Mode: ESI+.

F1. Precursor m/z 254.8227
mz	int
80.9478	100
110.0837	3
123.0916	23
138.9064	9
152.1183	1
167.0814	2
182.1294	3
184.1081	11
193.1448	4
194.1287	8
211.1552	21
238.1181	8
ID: Unassigned. Elutes at 0.6 min.

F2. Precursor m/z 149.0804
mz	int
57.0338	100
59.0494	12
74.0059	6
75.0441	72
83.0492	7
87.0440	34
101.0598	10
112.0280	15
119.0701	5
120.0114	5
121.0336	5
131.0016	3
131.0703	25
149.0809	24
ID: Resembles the [M+H]+ spectrum of Ethylene glycol diglycidyl ether (C(COCC1CO1)OCC1CO1, m/z 175.0965); the precursor differs by -C2H2. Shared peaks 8, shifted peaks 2. Likely C6H12O4, observed as [M+H]+. The scaffold is a hypothesis. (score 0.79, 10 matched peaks). Elutes at 0.8 min.
Assigned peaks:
- m/z 149.0809 precursor
- m/z 131.0703 C6H11O3+
- m/z 119.0701 C5H11O3+
- m/z 101.0598 C5H9O2+
- m/z 87.0440 C4H7O2+
- m/z 83.0492 C5H7O+
- m/z 75.0441 C3H7O2+
- m/z 59.0494 C3H7O+
- m/z 57.0338 C3H5O+

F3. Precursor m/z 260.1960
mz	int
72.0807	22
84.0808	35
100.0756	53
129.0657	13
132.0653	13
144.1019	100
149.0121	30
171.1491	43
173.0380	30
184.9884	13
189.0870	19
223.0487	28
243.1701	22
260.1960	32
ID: Tentative composition C12H26N3O3+. Elutes at 0.7 min.
Assigned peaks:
- m/z 260.1960 precursor
- m/z 243.1701 C12H23N2O3+
- m/z 171.1491 C9H19N2O+
- m/z 144.1019 C7H14NO2+
- m/z 132.0653 C5H10NO3+
- m/z 129.0657 C5H9N2O2+
- m/z 100.0756 C5H10NO+
- m/z 84.0808 C5H10N+
- m/z 72.0807 C4H10N+

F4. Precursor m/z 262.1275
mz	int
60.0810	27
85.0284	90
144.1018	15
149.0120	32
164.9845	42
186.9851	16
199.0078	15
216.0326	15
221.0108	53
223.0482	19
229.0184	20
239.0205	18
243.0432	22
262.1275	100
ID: Lipid: CAR 4:1;O2 (C11H19NO6, [M+H]+). Elutes at 0.8 min.
Assigned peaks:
- m/z 262.1275 precursor
- m/z 144.1018 C7H14NO2+
- m/z 85.0284 C4H5O2+
- m/z 60.0810 C3H10N+

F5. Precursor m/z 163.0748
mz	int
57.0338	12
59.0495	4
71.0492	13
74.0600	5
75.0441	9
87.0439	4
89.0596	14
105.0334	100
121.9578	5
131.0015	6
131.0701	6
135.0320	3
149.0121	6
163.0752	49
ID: Composition C10H11O2+; not identified further. Elutes at 0.8 min.
Assigned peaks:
- m/z 163.0752 precursor
- m/z 105.0334 C7H5O+
- m/z 75.0441 C3H7O2+
- m/z 71.0492 C4H7O+
- m/z 59.0495 C3H7O+
- m/z 57.0338 C3H5O+
Ranked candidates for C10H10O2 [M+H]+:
- Benzoylacetone, CC(=O)CC(=O)c1ccccc1, p=0.35
- Allyl benzoate, C=CCOC(=O)c1ccccc1, p=0.15
- something else, p=0.50

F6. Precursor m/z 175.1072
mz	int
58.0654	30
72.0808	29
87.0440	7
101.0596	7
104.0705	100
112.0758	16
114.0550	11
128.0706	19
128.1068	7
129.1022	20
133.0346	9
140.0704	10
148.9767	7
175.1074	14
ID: Likely formula C7H14N2O3 ([M+H]+, ion C7H15N2O3+). Elutes at 0.9 min.
Assigned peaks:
- m/z 175.1074 precursor
- m/z 140.0704 C7H10NO2+
- m/z 129.1022 C6H13N2O+
- m/z 128.0706 C6H10NO2+
- m/z 114.0550 C5H8NO2+
- m/z 112.0758 C6H10NO+
- m/z 104.0705 C4H10NO2+
- m/z 101.0596 C5H9O2+
- m/z 87.0440 C4H7O2+
- m/z 72.0808 C4H10N+
- m/z 58.0654 C3H8N+

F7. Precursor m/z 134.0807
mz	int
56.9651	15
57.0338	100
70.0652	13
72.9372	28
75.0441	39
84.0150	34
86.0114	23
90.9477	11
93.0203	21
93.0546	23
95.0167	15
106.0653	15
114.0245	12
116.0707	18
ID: Composition C5H12NO3+; not identified further. Elutes at 0.9 min.
Assigned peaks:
- m/z 116.0707 C5H10NO2+
- m/z 93.0546 C3H9O3+
- m/z 75.0441 C3H7O2+
- m/z 70.0652 C4H8N+
- m/z 57.0338 C3H5O+

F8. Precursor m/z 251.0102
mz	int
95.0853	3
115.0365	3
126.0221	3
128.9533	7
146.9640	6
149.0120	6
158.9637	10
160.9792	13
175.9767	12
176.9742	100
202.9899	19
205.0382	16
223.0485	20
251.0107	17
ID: Unknown. Elutes at 0.9 min.

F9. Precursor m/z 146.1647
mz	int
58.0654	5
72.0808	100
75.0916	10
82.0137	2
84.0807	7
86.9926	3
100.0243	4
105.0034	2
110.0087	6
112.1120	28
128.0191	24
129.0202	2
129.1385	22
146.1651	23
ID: C7H19N3, seen as [M+H]+. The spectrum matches spermidine, NCCCCNCCCN (MSI level 2). Belongs to Organic nitrogen compounds / Organonitrogen compounds. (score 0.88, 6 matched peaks). Elutes at 0.6 min.
Assigned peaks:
- m/z 146.1651 precursor
- m/z 129.1385 C7H17N2+
- m/z 75.0916 C3H11N2+
- m/z 72.0808 C4H10N+ (*CCCCN)
- m/z 58.0654 C3H8N+

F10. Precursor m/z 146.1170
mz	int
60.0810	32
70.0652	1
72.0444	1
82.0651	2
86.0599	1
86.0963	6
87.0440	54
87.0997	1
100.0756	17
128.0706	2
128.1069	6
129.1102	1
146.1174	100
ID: Composition C7H16NO2+; not identified further. Elutes at 0.7 min.
Assigned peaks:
- m/z 146.1174 precursor
- m/z 128.1069 C7H14NO+
- m/z 100.0756 C5H10NO+
- m/z 87.0440 C4H7O2+
- m/z 86.0963 C5H12N+
- m/z 60.0810 C3H10N+

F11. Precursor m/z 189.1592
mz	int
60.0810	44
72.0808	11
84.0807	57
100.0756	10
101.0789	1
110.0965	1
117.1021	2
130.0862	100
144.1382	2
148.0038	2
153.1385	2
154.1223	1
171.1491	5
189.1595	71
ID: Composition C9H21N2O2+; not identified further. Likely class: Carboxylic acids and derivatives. Elutes at 0.6 min.
Assigned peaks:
- m/z 189.1595 precursor
- m/z 171.1491 C9H19N2O+
- m/z 130.0862 C6H12NO2+
- m/z 100.0756 C5H10NO+
- m/z 84.0807 C5H10N+
- m/z 72.0808 C4H10N+
- m/z 60.0810 C3H10N+

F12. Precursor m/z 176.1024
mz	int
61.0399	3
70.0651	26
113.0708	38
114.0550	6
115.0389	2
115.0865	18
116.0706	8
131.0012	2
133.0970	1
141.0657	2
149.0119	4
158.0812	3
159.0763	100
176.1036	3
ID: Putatively Citrulline (C6H13N3O3, [M+H]+): NC(=O)NCCCC(N)C(=O)O. (Organic acids and derivatives > Carboxylic acids and derivatives). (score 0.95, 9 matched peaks). Elutes at 0.7 min.
Assigned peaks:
- m/z 176.1036 precursor
- m/z 159.0763 C6H11N2O3+
- m/z 141.0657 C6H9N2O2+
- m/z 133.0970 C5H13N2O2+
- m/z 116.0706 C5H10NO2+ (*CCCC(N)C(=O)O)
- m/z 115.0865 C5H11N2O+
- m/z 114.0550 C5H8NO2+
- m/z 113.0708 C5H9N2O+
- m/z 70.0651 C4H8N+

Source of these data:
Sample origin: Panthera leo
Acquired on: Q Exactive
Material: feces
Extract: 50% methanol
Method: LC-MS/MS, Q Exactive, DDA
Dataset: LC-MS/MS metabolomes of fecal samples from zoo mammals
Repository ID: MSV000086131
